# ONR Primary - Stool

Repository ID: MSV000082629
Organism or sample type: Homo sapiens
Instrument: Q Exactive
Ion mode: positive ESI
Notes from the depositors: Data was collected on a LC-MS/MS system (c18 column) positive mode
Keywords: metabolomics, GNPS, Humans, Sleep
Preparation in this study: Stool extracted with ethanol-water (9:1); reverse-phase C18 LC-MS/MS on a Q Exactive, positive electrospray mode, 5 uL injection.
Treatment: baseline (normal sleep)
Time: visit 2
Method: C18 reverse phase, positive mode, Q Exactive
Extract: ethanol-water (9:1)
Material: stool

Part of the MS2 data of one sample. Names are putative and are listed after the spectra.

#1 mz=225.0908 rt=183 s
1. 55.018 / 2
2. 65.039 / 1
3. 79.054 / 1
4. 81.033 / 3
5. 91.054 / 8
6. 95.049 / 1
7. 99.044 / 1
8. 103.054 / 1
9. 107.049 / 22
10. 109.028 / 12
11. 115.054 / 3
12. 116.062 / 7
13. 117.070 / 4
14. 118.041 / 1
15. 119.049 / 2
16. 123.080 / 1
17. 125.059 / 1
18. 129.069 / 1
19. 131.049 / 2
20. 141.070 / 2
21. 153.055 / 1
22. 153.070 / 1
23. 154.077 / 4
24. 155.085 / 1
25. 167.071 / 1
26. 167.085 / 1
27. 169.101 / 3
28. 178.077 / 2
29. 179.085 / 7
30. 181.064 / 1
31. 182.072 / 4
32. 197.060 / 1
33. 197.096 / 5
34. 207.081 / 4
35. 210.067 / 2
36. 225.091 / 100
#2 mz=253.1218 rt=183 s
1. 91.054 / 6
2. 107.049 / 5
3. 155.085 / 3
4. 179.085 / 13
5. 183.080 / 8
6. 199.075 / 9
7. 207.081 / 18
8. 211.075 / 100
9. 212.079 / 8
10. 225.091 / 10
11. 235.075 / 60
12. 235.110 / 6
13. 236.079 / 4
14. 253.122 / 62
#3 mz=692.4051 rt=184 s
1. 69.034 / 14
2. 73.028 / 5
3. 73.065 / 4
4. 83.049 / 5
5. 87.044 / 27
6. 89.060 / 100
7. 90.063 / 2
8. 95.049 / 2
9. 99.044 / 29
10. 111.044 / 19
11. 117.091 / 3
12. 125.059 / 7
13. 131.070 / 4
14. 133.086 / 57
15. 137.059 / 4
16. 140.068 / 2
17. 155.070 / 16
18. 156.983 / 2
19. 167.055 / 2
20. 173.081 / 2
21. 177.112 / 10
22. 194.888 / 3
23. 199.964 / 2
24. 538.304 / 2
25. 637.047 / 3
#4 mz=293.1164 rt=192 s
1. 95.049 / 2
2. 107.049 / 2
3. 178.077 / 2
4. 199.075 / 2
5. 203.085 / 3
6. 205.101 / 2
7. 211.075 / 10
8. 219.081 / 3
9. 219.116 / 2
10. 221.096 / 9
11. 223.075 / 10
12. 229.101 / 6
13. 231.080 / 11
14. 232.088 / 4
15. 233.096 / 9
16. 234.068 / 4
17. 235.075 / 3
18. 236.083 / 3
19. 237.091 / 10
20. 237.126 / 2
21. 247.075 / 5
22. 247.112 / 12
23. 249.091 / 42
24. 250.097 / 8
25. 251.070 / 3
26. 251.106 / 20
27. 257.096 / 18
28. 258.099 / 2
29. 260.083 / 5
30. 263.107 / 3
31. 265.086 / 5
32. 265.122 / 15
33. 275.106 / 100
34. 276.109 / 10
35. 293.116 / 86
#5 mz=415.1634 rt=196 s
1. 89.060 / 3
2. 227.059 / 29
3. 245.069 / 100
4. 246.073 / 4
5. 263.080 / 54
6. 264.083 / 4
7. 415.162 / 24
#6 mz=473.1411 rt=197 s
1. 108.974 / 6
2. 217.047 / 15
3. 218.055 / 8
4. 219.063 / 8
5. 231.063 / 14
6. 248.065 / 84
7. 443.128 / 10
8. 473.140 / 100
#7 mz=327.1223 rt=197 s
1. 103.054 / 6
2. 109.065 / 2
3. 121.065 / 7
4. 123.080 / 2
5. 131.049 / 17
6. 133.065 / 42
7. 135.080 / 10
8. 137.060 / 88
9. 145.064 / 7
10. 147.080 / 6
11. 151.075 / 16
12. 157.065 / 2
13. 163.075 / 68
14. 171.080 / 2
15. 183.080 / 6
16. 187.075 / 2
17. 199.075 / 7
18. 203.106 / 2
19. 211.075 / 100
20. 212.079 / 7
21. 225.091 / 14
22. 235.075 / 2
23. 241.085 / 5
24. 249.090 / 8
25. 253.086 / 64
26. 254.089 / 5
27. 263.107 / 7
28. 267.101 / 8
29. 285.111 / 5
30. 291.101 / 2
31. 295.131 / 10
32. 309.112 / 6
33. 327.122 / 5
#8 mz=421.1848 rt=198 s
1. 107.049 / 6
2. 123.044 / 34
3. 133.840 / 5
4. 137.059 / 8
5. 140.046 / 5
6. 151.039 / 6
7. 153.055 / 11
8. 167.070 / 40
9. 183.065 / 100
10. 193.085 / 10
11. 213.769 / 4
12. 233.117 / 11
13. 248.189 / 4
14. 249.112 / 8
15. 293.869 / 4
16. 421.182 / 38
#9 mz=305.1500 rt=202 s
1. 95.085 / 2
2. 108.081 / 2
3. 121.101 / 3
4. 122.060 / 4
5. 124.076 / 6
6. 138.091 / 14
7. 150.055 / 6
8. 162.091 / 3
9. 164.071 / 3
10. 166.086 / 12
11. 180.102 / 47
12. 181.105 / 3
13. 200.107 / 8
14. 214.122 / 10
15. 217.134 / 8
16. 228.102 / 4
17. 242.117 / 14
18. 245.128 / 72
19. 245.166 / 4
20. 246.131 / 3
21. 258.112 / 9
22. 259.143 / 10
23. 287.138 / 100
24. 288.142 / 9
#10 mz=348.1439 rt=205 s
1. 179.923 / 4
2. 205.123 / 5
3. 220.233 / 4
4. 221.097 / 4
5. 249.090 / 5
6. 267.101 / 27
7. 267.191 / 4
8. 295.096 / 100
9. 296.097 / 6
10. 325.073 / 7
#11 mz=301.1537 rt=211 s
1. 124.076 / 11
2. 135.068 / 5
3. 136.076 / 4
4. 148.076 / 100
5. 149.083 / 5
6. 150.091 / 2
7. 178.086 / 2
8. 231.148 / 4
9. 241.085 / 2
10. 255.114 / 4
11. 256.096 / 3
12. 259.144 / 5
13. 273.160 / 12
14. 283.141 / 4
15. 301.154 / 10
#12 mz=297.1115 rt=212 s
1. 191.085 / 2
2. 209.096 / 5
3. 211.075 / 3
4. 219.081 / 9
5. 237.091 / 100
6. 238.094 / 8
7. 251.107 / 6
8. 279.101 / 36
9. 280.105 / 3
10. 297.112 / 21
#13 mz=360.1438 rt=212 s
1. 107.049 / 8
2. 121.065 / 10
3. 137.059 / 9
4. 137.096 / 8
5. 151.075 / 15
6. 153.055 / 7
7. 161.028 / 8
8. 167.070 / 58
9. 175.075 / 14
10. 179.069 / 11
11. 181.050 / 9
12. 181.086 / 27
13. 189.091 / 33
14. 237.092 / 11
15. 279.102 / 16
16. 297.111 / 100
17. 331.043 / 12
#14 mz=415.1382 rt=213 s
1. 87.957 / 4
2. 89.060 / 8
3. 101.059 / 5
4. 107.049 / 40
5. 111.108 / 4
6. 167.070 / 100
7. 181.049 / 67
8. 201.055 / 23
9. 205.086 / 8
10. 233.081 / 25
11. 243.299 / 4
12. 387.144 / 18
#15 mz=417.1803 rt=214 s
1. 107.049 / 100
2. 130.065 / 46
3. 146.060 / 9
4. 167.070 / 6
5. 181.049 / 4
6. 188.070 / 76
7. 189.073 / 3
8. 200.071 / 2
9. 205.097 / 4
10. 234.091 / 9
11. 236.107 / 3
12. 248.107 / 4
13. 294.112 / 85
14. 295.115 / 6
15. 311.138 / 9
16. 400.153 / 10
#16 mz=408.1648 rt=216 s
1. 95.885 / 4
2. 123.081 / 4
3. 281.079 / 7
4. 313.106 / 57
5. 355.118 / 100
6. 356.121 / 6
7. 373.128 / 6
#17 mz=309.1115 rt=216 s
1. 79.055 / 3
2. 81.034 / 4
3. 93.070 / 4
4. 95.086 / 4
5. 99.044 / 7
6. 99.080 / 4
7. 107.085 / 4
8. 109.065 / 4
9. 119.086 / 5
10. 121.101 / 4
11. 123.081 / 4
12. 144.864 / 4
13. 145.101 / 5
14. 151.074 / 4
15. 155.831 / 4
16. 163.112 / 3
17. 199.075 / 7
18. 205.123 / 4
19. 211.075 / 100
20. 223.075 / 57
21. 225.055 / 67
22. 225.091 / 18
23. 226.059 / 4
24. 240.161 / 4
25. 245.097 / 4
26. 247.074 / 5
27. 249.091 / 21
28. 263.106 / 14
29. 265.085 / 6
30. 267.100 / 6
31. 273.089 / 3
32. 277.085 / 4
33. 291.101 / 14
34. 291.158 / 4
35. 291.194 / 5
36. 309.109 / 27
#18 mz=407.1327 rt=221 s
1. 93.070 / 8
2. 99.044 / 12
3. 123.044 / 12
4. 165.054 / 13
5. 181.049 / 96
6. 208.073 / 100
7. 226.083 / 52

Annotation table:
1 (225.0908): The ion is C15H13O2+. Estimated probability 1.00.
Peaks:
  55.018: C3H3O+
  81.033: C5H5O+
  91.054: C7H7+
  103.054: C8H7+
  107.049: C7H7O+
  109.028: C6H5O2+
  115.054: C9H7+
  116.062: C9H8+•
  117.070: C9H9+
  119.049: C8H7O+
  131.049: C9H7O+
  141.070: C11H9+
  154.077: C12H10+•
  167.085: C13H11+
  169.101: C13H13+
  178.077: C14H10+•
  179.085: C14H11+
  182.072: C13H10O+•
  197.060: C13H9O2+
  197.096: C14H13O+
  207.081: C15H11O+
  210.067: C14H10O2+•
  225.091: C15H13O2+ precursor
2 (253.1218): The ion is C17H17O2+.
Peaks:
  91.054: C7H7+
  107.049: C7H7O+
  179.085: C14H11+
  183.080: C13H11O+
  199.075: C13H11O2+
  207.081: C15H11O+
  211.075: C14H11O2+
  225.091: C15H13O2+
  253.122: C17H17O2+ precursor
3 (692.4051): Ion C30H62NO16+, likely [M+NH4]+ of C30H58O16; structure open.
Peaks:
  69.034: C4H5O+
  73.028: C3H5O2+
  83.049: C5H7O+
  87.044: C4H7O2+
  89.060: C4H9O2+
  99.044: C5H7O2+
  111.044: C6H7O2+
  125.059: C7H9O2+
  131.070: C6H11O3+
  133.086: C6H13O3+
  155.070: C8H11O3+
  177.112: C8H17O4+
4 (293.1164): The ion is C19H17O3+.
Peaks:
  211.075: C14H11O2+
  221.096: C16H13O+
  223.075: C15H11O2+
  229.101: C18H13+
  231.080: C17H11O+
  233.096: C17H13O+
  237.091: C16H13O2+
  247.075: C17H11O2+
  247.112: C18H15O+
  249.091: C17H13O2+
  251.106: C17H15O2+
  257.096: C19H13O+
  265.086: C17H13O3+
  265.122: C18H17O2+
  275.106: C19H15O2+
  293.116: C19H17O3+ precursor
5 (415.1634): Not annotated.
6 (473.1411): The ion is C22H26NaO10+.
Peaks:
  217.047: C10H10NaO4+
  218.055: C10H11NaO4+•
  219.063: C10H12NaO4+
  231.063: C11H12NaO4+
  248.065: C11H13NaO5+•
  473.140: C22H26NaO10+ precursor
7 (327.1223): The ion is C19H19O5+. Estimated probability 0.99.
Peaks:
  103.054: C8H7+
  121.065: C8H9O+
  131.049: C9H7O+
  133.065: C9H9O+
  135.080: C9H11O+
  137.060: C8H9O2+
  145.064: C10H9O+
  147.080: C10H11O+
  151.075: C9H11O2+
  163.075: C10H11O2+
  183.080: C13H11O+
  199.075: C13H11O2+
  211.075: C14H11O2+
  225.091: C15H13O2+
  241.085: C15H13O3+
  249.090: C17H13O2+
  253.086: C16H13O3+
  263.107: C18H15O2+
  267.101: C17H15O3+
  309.112: C19H17O4+
  327.122: C19H19O5+ precursor
8 (421.1848): Ion C22H29O8+, likely [M+H]+ of C22H28O8; structure open. Estimated probability 0.92.
Ranked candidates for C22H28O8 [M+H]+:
  COc1cc(CC2COCC2Cc2cc(OC)c(O)c(OC)c2O)cc(OC)c1O (in silico), p=0.16
  other, p=0.84
Peaks:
  107.049: C7H7O+
  123.044: C7H7O2+
  137.059: C8H9O2+
  151.039: C8H7O3+
  153.055: C8H9O3+
  167.070: C9H11O3+
  183.065: C9H11O4+
  193.085: C11H13O3+
  233.117: C14H17O3+
  249.112: C14H17O4+
  421.182: C22H29O8+ precursor
9 (305.1500): Ion C16H21N2O4+, likely [M+H]+ of C16H20N2O4; structure open.
Peaks:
  124.076: C7H10NO+
  138.091: C8H12NO+
  150.055: C8H8NO2+
  166.086: C9H12NO2+
  180.102: C10H14NO2+
  200.107: C13H14NO+
  214.122: C14H16NO+
  217.134: C13H17N2O+
  242.117: C15H16NO2+
  245.128: C14H17N2O2+
  258.112: C15H16NO3+
  259.143: C15H19N2O2+
  287.138: C16H19N2O3+
10 (348.1439): Ion C18H22NO6+, likely [M+NH4]+ of C18H18O6; structure open.
Peaks:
  205.123: C13H17O2+
  249.090: C17H13O2+
  267.101: C17H15O3+
  295.096: C18H15O4+
11 (301.1537): The ion is C17H21N2O3+. Estimated probability 1.00.
Peaks:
  124.076: C7H10NO+
  136.076: C8H10NO+
  148.076: C9H10NO+
  259.144: C15H19N2O2+
  273.160: C16H21N2O2+
  301.154: C17H21N2O3+ precursor
12 (297.1115): The ion is C18H17O4+. Estimated probability 1.00.
Peaks:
  209.096: C15H13O+
  219.081: C16H11O+
  237.091: C16H13O2+
  251.107: C17H15O2+
  279.101: C18H15O3+
  297.112: C18H17O4+ precursor
13 (360.1438): Ion formula probably C19H22NO6+.
Peaks:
  107.049: C7H7O+
  121.065: C8H9O+
  137.059: C8H9O2+
  137.096: C9H13O+
  151.075: C9H11O2+
  153.055: C8H9O3+
  167.070: C9H11O3+
  175.075: C11H11O2+
  179.069: C10H11O3+
  181.050: C9H9O4+
  181.086: C10H13O3+
  189.091: C12H13O2+
  237.092: C16H13O2+
  279.102: C18H15O3+
  297.111: C18H17O4+
14 (415.1382): The ion is C22H23O8+.
Peaks:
  89.060: C4H9O2+
  101.059: C5H9O2+
  107.049: C7H7O+
  167.070: C9H11O3+
  181.049: C9H9O4+
  201.055: C12H9O3+
  205.086: C12H13O3+
  233.081: C13H13O4+
  387.144: C21H23O7+
15 (417.1803): Ion C25H25N2O4+, likely [M+H]+ of C25H24N2O4; structure open. Estimated probability 0.99.
Peaks:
  107.049: C7H7O+
  130.065: C9H8N+
  146.060: C9H8NO+
  167.070: C9H11O3+
  188.070: C11H10NO2+
  234.091: C16H12NO+
  294.112: C18H16NO3+
  311.138: C18H19N2O3+
  400.153: C25H22NO4+
16 (408.1648): Ion C20H26NO8+, likely [M+NH4]+ of C20H22O8; structure open. Estimated probability 0.95.
Ranked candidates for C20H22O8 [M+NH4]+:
  COc1cc(CCC(=O)O)cc(-c2cc(CCC(=O)O)cc(OC)c2O)c1O, p=0.19
  other, p=0.81
Peaks:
  313.106: C18H17O5+
  355.118: C20H19O6+
  373.128: C20H21O7+
17 (309.1115): The ion is C19H17O4+. Estimated probability 0.99.
Peaks:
  81.034: C5H5O+
  93.070: C7H9+
  99.044: C5H7O2+
  107.085: C8H11+
  119.086: C9H11+
  145.101: C11H13+
  199.075: C13H11O2+
  211.075: C14H11O2+
  223.075: C15H11O2+
  225.055: C14H9O3+
  225.091: C15H13O2+
  245.097: C18H13O+
  249.091: C17H13O2+
  263.106: C18H15O2+
  265.085: C17H13O3+
  291.101: C19H15O3+
  309.109: C19H17O4+ precursor
18 (407.1327): Ion C20H23O9+, likely [M+H]+ of C20H22O9; structure open.
Ranked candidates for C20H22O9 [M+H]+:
  COc1cc(C(=O)C(CO)Oc2c(OC)cc(C=O)cc2OC)cc(OC)c1O (in silico), p=0.13
  other, p=0.87
Peaks:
  93.070: C7H9+
  99.044: C5H7O2+
  123.044: C7H7O2+
  165.054: C9H9O3+
  181.049: C9H9O4+
  208.073: C11H12O4+•
  226.083: C11H14O5+•
